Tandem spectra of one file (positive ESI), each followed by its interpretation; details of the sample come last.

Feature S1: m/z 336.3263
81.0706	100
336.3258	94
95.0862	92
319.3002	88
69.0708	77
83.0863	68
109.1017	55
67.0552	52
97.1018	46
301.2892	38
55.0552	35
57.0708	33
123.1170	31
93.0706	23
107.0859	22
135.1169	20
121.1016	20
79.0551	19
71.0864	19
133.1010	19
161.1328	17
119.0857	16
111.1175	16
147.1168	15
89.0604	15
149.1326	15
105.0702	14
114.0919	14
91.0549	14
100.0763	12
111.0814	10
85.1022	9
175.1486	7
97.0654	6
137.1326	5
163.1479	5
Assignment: The ion is C22H42NO+. Observed at 5.5 min.
Fragment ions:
  55.0552 C4H7+
  57.0708 C4H9+
  67.0552 C5H7+
  69.0708 C5H9+
  71.0864 C5H11+
  79.0551 C6H7+
  81.0706 C6H9+
  83.0863 C6H11+
  85.1022 C6H13+
  91.0549 C7H7+
  93.0706 C7H9+
  95.0862 C7H11+
  97.0654 C6H9O+
  97.1018 C7H13+
  100.0763 C5H10NO+
  105.0702 C8H9+
  107.0859 C8H11+
  109.1017 C8H13+
  111.0814 C7H11O+
  111.1175 C8H15+
  114.0919 C6H12NO+
  119.0857 C9H11+
  121.1016 C9H13+
  123.1170 C9H15+
  135.1169 C10H15+
  137.1326 C10H17+ (loss of C12H25NO)
  147.1168 C11H15+ (loss of C11H27NO)
  149.1326 C11H17+ (loss of C11H25NO)
  161.1328 C12H17+ (loss of C10H25NO)
  163.1479 C12H19+ (loss of C10H23NO)
  175.1486 C13H19+ (loss of C9H23NO)
  301.2892 C22H37+ (loss of H2O + NH3)
  319.3002 C22H39O+ (loss of NH3)
  336.3258 precursor

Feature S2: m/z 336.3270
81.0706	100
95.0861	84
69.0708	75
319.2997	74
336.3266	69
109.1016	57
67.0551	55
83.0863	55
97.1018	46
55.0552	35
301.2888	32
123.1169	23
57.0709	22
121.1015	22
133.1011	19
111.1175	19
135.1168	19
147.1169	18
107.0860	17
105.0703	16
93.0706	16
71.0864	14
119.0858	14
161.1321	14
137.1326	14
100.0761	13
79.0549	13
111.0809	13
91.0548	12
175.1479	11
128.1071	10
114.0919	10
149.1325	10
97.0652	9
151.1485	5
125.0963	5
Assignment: The ion is C22H42NO+. Observed at 5.5 min.
Fragment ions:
  55.0552 C4H7+
  57.0709 C4H9+
  67.0551 C5H7+
  69.0708 C5H9+
  71.0864 C5H11+
  79.0549 C6H7+
  81.0706 C6H9+
  83.0863 C6H11+
  91.0548 C7H7+
  93.0706 C7H9+
  95.0861 C7H11+
  97.0652 C6H9O+
  97.1018 C7H13+
  100.0761 C5H10NO+
  105.0703 C8H9+
  107.0860 C8H11+
  109.1016 C8H13+
  111.0809 C7H11O+
  111.1175 C8H15+
  114.0919 C6H12NO+
  119.0858 C9H11+
  121.1015 C9H13+
  123.1169 C9H15+
  125.0963 C8H13O+
  128.1071 C7H14NO+
  135.1168 C10H15+
  137.1326 C10H17+ (loss of C12H25NO)
  147.1169 C11H15+ (loss of C11H27NO)
  149.1325 C11H17+ (loss of C11H25NO)
  151.1485 C11H19+ (loss of C11H23NO)
  161.1321 C12H17+ (loss of C10H25NO)
  175.1479 C13H19+ (loss of C9H23NO)
  301.2888 C22H37+ (loss of H2O + NH3)
  319.2997 C22H39O+ (loss of NH3)
  336.3266 precursor

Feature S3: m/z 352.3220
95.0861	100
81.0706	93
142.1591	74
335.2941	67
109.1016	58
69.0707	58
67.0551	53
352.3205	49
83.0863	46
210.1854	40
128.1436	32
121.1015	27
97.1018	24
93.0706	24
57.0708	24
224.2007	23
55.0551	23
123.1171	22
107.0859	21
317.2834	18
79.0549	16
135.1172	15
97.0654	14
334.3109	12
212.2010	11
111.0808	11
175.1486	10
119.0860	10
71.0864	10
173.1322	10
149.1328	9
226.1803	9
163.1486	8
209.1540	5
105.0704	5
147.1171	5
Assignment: The ion is C22H42NO2+. Observed at 5.5 min.
Fragment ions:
  55.0551 C4H7+
  57.0708 C4H9+
  67.0551 C5H7+
  69.0707 C5H9+
  71.0864 C5H11+
  79.0549 C6H7+
  81.0706 C6H9+
  83.0863 C6H11+
  93.0706 C7H9+
  95.0861 C7H11+
  97.0654 C6H9O+
  97.1018 C7H13+
  105.0704 C8H9+
  107.0859 C8H11+
  109.1016 C8H13+
  111.0808 C7H11O+
  119.0860 C9H11+
  121.1015 C9H13+
  123.1171 C9H15+
  128.1436 C8H18N+
  135.1172 C10H15+
  142.1591 C9H20N+
  147.1171 C11H15+
  149.1328 C11H17+
  163.1486 C12H19+ (loss of C10H23NO2)
  173.1322 C13H17+ (loss of C9H25NO2)
  175.1486 C13H19+ (loss of C9H23NO2)
  209.1540 C13H21O2+ (loss of C9H21N)
  210.1854 C13H24NO+ (loss of C9H18O)
  212.2010 C13H26NO+ (loss of C9H16O)
  224.2007 C14H26NO+ (loss of C8H16O)
  226.1803 C13H24NO2+ (loss of C9H18)
  317.2834 C22H37O+ (loss of H2O + NH3)
  334.3109 C22H40NO+ (loss of H2O)
  335.2941 C22H39O2+ (loss of NH3)
  352.3205 precursor

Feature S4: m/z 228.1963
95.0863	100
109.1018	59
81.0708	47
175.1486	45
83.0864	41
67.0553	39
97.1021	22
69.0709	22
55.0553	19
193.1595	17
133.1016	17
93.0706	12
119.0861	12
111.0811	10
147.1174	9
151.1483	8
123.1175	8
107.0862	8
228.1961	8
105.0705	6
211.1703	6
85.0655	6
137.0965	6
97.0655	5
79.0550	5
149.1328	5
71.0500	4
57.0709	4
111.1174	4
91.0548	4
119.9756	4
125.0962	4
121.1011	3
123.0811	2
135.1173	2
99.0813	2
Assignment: The ion is C13H26NO2+. Likely class: Fatty Acyls. Observed at 5.6 min.
Fragment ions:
  55.0553 C4H7+ (loss of C9H19NO2)
  57.0709 C4H9+ (loss of C9H17NO2)
  67.0553 C5H7+ (loss of C8H19NO2)
  69.0709 C5H9+ (loss of C8H17NO2)
  71.0500 C4H7O+ (loss of C9H19NO)
  79.0550 C6H7+ (loss of C7H19NO2)
  81.0708 C6H9+ (loss of C7H17NO2)
  83.0864 C6H11+ (loss of C7H15NO2)
  85.0655 C5H9O+ (loss of C8H17NO)
  93.0706 C7H9+ (loss of C6H17NO2)
  95.0863 C7H11+ (loss of C6H15NO2)
  97.0655 C6H9O+ (loss of C7H17NO)
  97.1021 C7H13+ (loss of C6H13NO2)
  105.0705 C8H9+ (loss of C5H17NO2)
  107.0862 C8H11+ (loss of C5H15NO2)
  109.1018 C8H13+ (loss of C5H13NO2)
  111.0811 C7H11O+ (loss of C6H15NO)
  119.0861 C9H11+ (loss of C4H15NO2)
  123.1175 C9H15+ (loss of C4H11NO2)
  147.1174 C11H15+ (loss of C2H11NO2)
  149.1328 C11H17+ (loss of C2H9NO2)
  151.1483 C11H19+ (loss of C2H7NO2)
  175.1486 C13H19+ (loss of 2 H2O + NH3)
  193.1595 C13H21O+ (loss of H2O + NH3)
  211.1703 C13H23O2+ (loss of NH3)
  228.1961 precursor

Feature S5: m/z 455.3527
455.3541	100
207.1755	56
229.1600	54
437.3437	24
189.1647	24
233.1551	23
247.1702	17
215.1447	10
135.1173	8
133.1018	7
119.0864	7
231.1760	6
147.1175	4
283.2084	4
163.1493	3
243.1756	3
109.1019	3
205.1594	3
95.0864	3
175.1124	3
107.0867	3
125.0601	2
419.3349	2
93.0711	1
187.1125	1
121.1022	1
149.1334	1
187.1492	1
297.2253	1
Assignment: The ion is C30H47O3+. Likely class: Prenol lipids. Observed at 5.6 min.
Fragment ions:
  95.0864 C7H11+
  107.0867 C8H11+
  109.1019 C8H13+
  119.0864 C9H11+
  125.0601 C7H9O2+
  135.1173 C10H15+
  147.1175 C11H15+
  163.1493 C12H19+
  175.1124 C12H15O+
  189.1647 C14H21+
  205.1594 C14H21O+
  207.1755 C14H23O+
  215.1447 C15H19O+
  229.1600 C16H21O+
  231.1760 C16H23O+
  233.1551 C15H21O2+
  243.1756 C17H23O+
  247.1702 C16H23O2+
  283.2084 C20H27O+ (loss of C10H20O2)
  437.3437 C30H45O2+ (loss of H2O)
  455.3541 precursor

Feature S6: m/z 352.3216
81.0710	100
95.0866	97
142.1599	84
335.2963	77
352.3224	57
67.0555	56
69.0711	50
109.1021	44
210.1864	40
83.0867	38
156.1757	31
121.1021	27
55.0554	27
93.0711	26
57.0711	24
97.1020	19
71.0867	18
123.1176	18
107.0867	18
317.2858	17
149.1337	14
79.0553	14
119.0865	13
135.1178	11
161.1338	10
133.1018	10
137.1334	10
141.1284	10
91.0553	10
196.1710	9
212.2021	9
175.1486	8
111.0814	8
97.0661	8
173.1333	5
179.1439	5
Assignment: The ion is C22H42NO2+. Observed at 5.6 min.
Fragment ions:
  55.0554 C4H7+
  57.0711 C4H9+
  67.0555 C5H7+
  69.0711 C5H9+
  71.0867 C5H11+
  79.0553 C6H7+
  81.0710 C6H9+
  83.0867 C6H11+
  91.0553 C7H7+
  93.0711 C7H9+
  95.0866 C7H11+
  97.0661 C6H9O+
  97.1020 C7H13+
  107.0867 C8H11+
  109.1021 C8H13+
  111.0814 C7H11O+
  119.0865 C9H11+
  121.1021 C9H13+
  123.1176 C9H15+
  135.1178 C10H15+
  137.1334 C10H17+
  141.1284 C9H17O+
  142.1599 C9H20N+
  149.1337 C11H17+
  156.1757 C10H22N+ (loss of C12H20O2)
  161.1338 C12H17+ (loss of C10H25NO2)
  173.1333 C13H17+ (loss of C9H25NO2)
  175.1486 C13H19+ (loss of C9H23NO2)
  179.1439 C12H19O+ (loss of C10H23NO)
  196.1710 C12H22NO+ (loss of C10H20O)
  210.1864 C13H24NO+ (loss of C9H18O)
  212.2021 C13H26NO+ (loss of C9H16O)
  317.2858 C22H37O+ (loss of H2O + NH3)
  335.2963 C22H39O2+ (loss of NH3)
  352.3224 precursor

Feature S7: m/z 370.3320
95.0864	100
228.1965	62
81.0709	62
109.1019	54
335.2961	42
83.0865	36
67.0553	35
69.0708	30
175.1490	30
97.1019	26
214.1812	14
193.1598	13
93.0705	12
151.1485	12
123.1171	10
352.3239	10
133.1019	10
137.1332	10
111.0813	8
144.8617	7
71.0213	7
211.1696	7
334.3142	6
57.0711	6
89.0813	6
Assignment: Ion C22H44NO3+, likely [M+H]+ of C22H43NO3; structure open. Observed at 5.6 min.
Fragment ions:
  57.0711 C4H9+
  67.0553 C5H7+
  69.0708 C5H9+
  81.0709 C6H9+
  83.0865 C6H11+
  93.0705 C7H9+
  95.0864 C7H11+
  97.1019 C7H13+
  109.1019 C8H13+
  111.0813 C7H11O+
  123.1171 C9H15+
  137.1332 C10H17+
  151.1485 C11H19+
  175.1490 C13H19+ (loss of C9H25NO3)
  193.1598 C13H21O+ (loss of C9H23NO2)
  211.1696 C13H23O2+ (loss of C9H21NO)
  214.1812 C12H24NO2+ (loss of C10H20O)
  228.1965 C13H26NO2+ (loss of C9H18O)
  334.3142 C22H40NO+ (loss of 2 H2O)
  335.2961 C22H39O2+ (loss of H2O + NH3)
  352.3239 C22H42NO2+ (loss of H2O)

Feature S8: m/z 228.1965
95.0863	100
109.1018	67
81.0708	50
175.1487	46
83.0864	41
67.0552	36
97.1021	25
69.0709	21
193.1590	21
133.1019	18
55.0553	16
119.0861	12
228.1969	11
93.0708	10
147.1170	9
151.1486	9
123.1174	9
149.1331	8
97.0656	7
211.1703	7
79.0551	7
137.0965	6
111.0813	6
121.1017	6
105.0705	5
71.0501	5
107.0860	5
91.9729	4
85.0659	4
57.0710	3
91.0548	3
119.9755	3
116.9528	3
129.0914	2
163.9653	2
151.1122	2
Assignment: The ion is C13H26NO2+. Likely class: Fatty Acyls. Observed at 5.6 min.
Fragment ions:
  55.0553 C4H7+ (loss of C9H19NO2)
  67.0552 C5H7+ (loss of C8H19NO2)
  69.0709 C5H9+ (loss of C8H17NO2)
  71.0501 C4H7O+ (loss of C9H19NO)
  79.0551 C6H7+ (loss of C7H19NO2)
  81.0708 C6H9+ (loss of C7H17NO2)
  83.0864 C6H11+ (loss of C7H15NO2)
  85.0659 C5H9O+ (loss of C8H17NO)
  93.0708 C7H9+ (loss of C6H17NO2)
  95.0863 C7H11+ (loss of C6H15NO2)
  97.0656 C6H9O+ (loss of C7H17NO)
  97.1021 C7H13+ (loss of C6H13NO2)
  105.0705 C8H9+ (loss of C5H17NO2)
  107.0860 C8H11+ (loss of C5H15NO2)
  109.1018 C8H13+ (loss of C5H13NO2)
  111.0813 C7H11O+ (loss of C6H15NO)
  119.0861 C9H11+ (loss of C4H15NO2)
  121.1017 C9H13+ (loss of C4H13NO2)
  123.1174 C9H15+ (loss of C4H11NO2)
  147.1170 C11H15+ (loss of C2H11NO2)
  149.1331 C11H17+ (loss of C2H9NO2)
  151.1486 C11H19+ (loss of C2H7NO2)
  175.1487 C13H19+ (loss of 2 H2O + NH3)
  193.1590 C13H21O+ (loss of H2O + NH3)
  211.1703 C13H23O2+ (loss of NH3)
  228.1969 precursor

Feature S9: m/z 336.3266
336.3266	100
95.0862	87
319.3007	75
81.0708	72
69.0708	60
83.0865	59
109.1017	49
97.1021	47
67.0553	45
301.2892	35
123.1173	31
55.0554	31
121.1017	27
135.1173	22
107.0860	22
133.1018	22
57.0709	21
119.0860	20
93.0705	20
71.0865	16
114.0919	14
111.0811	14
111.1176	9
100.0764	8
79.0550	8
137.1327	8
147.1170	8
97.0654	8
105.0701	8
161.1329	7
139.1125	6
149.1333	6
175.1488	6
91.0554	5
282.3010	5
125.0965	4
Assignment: The ion is C22H42NO+. Observed at 5.6 min.
Fragment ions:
  55.0554 C4H7+
  57.0709 C4H9+
  67.0553 C5H7+
  69.0708 C5H9+
  71.0865 C5H11+
  79.0550 C6H7+
  81.0708 C6H9+
  83.0865 C6H11+
  91.0554 C7H7+
  93.0705 C7H9+
  95.0862 C7H11+
  97.0654 C6H9O+
  97.1021 C7H13+
  100.0764 C5H10NO+
  105.0701 C8H9+
  107.0860 C8H11+
  109.1017 C8H13+
  111.0811 C7H11O+
  111.1176 C8H15+
  114.0919 C6H12NO+
  119.0860 C9H11+
  121.1017 C9H13+
  123.1173 C9H15+
  125.0965 C8H13O+
  135.1173 C10H15+
  137.1327 C10H17+ (loss of C12H25NO)
  139.1125 C9H15O+ (loss of C13H27N)
  147.1170 C11H15+ (loss of C11H27NO)
  149.1333 C11H17+ (loss of C11H25NO)
  161.1329 C12H17+ (loss of C10H25NO)
  175.1488 C13H19+ (loss of C9H23NO)
  301.2892 C22H37+ (loss of H2O + NH3)
  319.3007 C22H39O+ (loss of NH3)
  336.3266 precursor

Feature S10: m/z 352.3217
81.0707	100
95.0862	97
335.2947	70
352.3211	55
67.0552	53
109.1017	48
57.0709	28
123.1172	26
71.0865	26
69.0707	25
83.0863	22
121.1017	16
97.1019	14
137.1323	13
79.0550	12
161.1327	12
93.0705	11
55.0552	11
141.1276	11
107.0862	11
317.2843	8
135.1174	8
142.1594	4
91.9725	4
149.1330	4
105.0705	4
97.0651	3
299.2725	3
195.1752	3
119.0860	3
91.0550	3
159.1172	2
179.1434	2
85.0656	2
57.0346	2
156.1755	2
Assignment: The ion is C22H42NO2+. Observed at 5.6 min.
Fragment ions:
  55.0552 C4H7+
  57.0709 C4H9+
  67.0552 C5H7+
  69.0707 C5H9+
  71.0865 C5H11+
  79.0550 C6H7+
  81.0707 C6H9+
  83.0863 C6H11+
  93.0705 C7H9+
  95.0862 C7H11+
  97.1019 C7H13+
  107.0862 C8H11+
  109.1017 C8H13+
  121.1017 C9H13+
  123.1172 C9H15+
  135.1174 C10H15+
  137.1323 C10H17+
  141.1276 C9H17O+
  161.1327 C12H17+ (loss of C10H25NO2)
  317.2843 C22H37O+ (loss of H2O + NH3)
  335.2947 C22H39O2+ (loss of NH3)
  352.3211 precursor

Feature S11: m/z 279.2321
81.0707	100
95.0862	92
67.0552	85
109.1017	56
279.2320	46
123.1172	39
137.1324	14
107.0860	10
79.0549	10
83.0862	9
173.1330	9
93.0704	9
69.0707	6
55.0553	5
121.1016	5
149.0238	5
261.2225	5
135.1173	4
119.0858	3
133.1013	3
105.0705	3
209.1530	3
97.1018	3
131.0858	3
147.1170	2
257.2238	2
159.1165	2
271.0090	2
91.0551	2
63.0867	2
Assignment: The ion is C18H31O2+. Observed at 5.7 min.
Fragment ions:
  55.0553 C4H7+
  67.0552 C5H7+
  69.0707 C5H9+
  79.0549 C6H7+
  81.0707 C6H9+ (loss of C12H22O2)
  83.0862 C6H11+ (loss of C12H20O2)
  93.0704 C7H9+ (loss of C11H22O2)
  95.0862 C7H11+ (loss of C11H20O2)
  107.0860 C8H11+ (loss of C10H20O2)
  109.1017 C8H13+ (loss of C10H18O2)
  121.1016 C9H13+ (loss of C9H18O2)
  123.1172 C9H15+ (loss of C9H16O2)
  135.1173 C10H15+ (loss of C8H16O2)
  137.1324 C10H17+ (loss of C8H14O2)
  261.2225 C18H29O+ (loss of H2O)
  279.2320 precursor

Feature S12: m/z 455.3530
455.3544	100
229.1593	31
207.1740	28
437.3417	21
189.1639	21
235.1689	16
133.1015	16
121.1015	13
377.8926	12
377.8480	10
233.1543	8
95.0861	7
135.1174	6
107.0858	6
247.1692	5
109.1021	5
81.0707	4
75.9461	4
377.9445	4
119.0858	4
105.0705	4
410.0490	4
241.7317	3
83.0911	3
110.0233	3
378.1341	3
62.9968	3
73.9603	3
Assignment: The ion is C30H47O3+. Observed at 5.7 min.
Fragment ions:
  81.0707 C6H9+
  95.0861 C7H11+
  105.0705 C8H9+
  107.0858 C8H11+
  109.1021 C8H13+
  119.0858 C9H11+
  121.1015 C9H13+
  135.1174 C10H15+
  189.1639 C14H21+
  207.1740 C14H23O+
  229.1593 C16H21O+
  233.1543 C15H21O2+
  235.1689 C15H23O2+
  247.1692 C16H23O2+
  437.3417 C30H45O2+ (loss of H2O)
  455.3544 precursor

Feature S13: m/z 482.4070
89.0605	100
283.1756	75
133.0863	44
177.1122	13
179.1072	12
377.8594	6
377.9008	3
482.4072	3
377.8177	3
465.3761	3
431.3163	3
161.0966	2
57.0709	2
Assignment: Ion C25H56NO7+, likely [M+NH4]+ of C25H52O7; structure open. Likely class: Organooxygen compounds. Observed at 5.7 min.
Fragment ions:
  179.1072 C11H15O2+
  283.1756 C12H27O7+ (loss of C13H29N)
  482.4072 precursor
Possible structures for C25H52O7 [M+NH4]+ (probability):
  CCCCCCCCCCCCCOCCOCCOCCOCCOCCOCCO, p=0.28
  CCCCCCCCCCCC(C)OCCOCCOCCOCCOCCOCCO (in silico), p=0.06
  something else, p=0.66

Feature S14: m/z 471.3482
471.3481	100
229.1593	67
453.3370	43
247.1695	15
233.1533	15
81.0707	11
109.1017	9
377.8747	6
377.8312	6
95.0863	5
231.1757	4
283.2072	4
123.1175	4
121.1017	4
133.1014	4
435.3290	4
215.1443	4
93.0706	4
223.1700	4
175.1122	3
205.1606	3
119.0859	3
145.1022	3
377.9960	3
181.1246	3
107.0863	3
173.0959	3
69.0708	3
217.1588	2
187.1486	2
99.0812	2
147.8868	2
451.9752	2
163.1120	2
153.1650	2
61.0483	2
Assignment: The ion is C30H47O4+. Observed at 5.8 min.
Fragment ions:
  81.0707 C6H9+
  93.0706 C7H9+
  95.0863 C7H11+
  109.1017 C8H13+
  119.0859 C9H11+
  121.1017 C9H13+
  123.1175 C9H15+
  145.1022 C11H13+
  175.1122 C12H15O+
  205.1606 C14H21O+
  215.1443 C15H19O+
  223.1700 C14H23O2+
  229.1593 C16H21O+
  231.1757 C16H23O+
  233.1533 C15H21O2+
  247.1695 C16H23O2+
  283.2072 C20H27O+ (loss of C10H20O3)
  435.3290 C30H43O2+ (loss of 2 H2O)
  453.3370 C30H45O3+ (loss of H2O)
  471.3481 precursor

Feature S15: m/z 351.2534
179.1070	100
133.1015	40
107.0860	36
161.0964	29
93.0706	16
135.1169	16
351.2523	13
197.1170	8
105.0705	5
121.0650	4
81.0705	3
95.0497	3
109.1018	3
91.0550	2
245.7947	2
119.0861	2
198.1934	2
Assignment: Ion C21H35O4+, likely [M+H]+ of C21H34O4; structure open. Observed at 5.8 min.
Fragment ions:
  93.0706 C7H9+
  105.0705 C8H9+
  107.0860 C8H11+
  121.0650 C8H9O+
  135.1169 C10H15+
  161.0964 C11H13O+ (loss of C10H22O3)
  179.1070 C11H15O2+ (loss of C10H20O2)
  197.1170 C11H17O3+ (loss of C10H18O)
  351.2523 precursor
Possible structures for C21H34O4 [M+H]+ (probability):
  CCCCCCCCCC(=O)OC1CC(C)(C)C2=CC(=O)OC2(C)C1 (in silico), p=0.15
  CC(C)CC(C)(C(=O)OC1(C)CC2CC(C1)C1C(=O)OCC21)C(C)C, p=0.12
  something else, p=0.73

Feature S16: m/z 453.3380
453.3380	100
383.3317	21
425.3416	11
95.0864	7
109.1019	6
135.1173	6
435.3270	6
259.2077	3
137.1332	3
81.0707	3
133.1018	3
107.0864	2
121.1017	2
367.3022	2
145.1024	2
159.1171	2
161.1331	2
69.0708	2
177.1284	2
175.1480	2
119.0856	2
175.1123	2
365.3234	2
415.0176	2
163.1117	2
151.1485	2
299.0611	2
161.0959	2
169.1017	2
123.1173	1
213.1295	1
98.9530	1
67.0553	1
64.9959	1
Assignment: The ion is C30H45O3+. Observed at 5.8 min.
Fragment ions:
  67.0553 C5H7+
  69.0708 C5H9+
  81.0707 C6H9+
  95.0864 C7H11+
  107.0864 C8H11+
  109.1019 C8H13+
  119.0856 C9H11+
  121.1017 C9H13+
  123.1173 C9H15+
  135.1173 C10H15+
  137.1332 C10H17+
  145.1024 C11H13+
  151.1485 C11H19+
  159.1171 C12H15+
  161.0959 C11H13O+
  161.1331 C12H17+
  163.1117 C11H15O+
  169.1017 C13H13+
  175.1123 C12H15O+
  175.1480 C13H19+
  177.1284 C12H17O+
  213.1295 C15H17O+
  259.2077 C18H27O+ (loss of C12H18O2)
  365.3234 C27H41+ (loss of C3H4O3)
  367.3022 C26H39O+ (loss of C4H6O2)
  383.3317 C27H43O+ (loss of C3H2O2)
  425.3416 C29H45O2+ (loss of CO)
  435.3270 C30H43O2+ (loss of H2O)
  453.3380 precursor

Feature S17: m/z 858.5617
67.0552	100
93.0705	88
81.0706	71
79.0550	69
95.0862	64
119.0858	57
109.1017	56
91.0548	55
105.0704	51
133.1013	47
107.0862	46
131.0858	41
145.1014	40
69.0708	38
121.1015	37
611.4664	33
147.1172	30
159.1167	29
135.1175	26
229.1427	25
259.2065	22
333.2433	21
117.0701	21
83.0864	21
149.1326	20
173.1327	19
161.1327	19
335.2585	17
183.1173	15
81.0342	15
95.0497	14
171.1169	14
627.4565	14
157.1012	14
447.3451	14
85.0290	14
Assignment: Tentative composition C45H80NO14+. Observed at 5.9 min.
Fragment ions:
  67.0552 C5H7+
  69.0708 C5H9+
  79.0550 C6H7+
  81.0342 C5H5O+
  81.0706 C6H9+
  83.0864 C6H11+
  85.0290 C4H5O2+
  91.0548 C7H7+
  93.0705 C7H9+
  95.0497 C6H7O+
  95.0862 C7H11+
  105.0704 C8H9+
  107.0862 C8H11+
  109.1017 C8H13+
  117.0701 C9H9+
  119.0858 C9H11+
  121.1015 C9H13+
  131.0858 C10H11+
  135.1175 C10H15+
  145.1014 C11H13+
  147.1172 C11H15+
  149.1326 C11H17+
  157.1012 C12H13+
  159.1167 C12H15+
  161.1327 C12H17+
  171.1169 C13H15+
  173.1327 C13H17+
  183.1173 C14H15+
  229.1427 C12H21O4+
  259.2065 C18H27O+
  333.2433 C21H33O3+
  335.2585 C21H35O3+

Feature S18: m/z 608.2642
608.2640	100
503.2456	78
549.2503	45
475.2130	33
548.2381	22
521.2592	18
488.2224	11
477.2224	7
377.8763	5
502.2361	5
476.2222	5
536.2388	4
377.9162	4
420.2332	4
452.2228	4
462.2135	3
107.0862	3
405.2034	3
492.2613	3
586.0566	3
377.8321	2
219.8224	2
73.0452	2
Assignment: Not annotated. Observed at 5.9 min.

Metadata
Source: Plumbago aphylla
Instrument: Q Exactive
Run details: material: leaves; method: Q Exactive, reverse phase C18, ESI positive; extract: ethyl acetate (100%)
Data set: sdiv ecometabolomics toydataset
Repository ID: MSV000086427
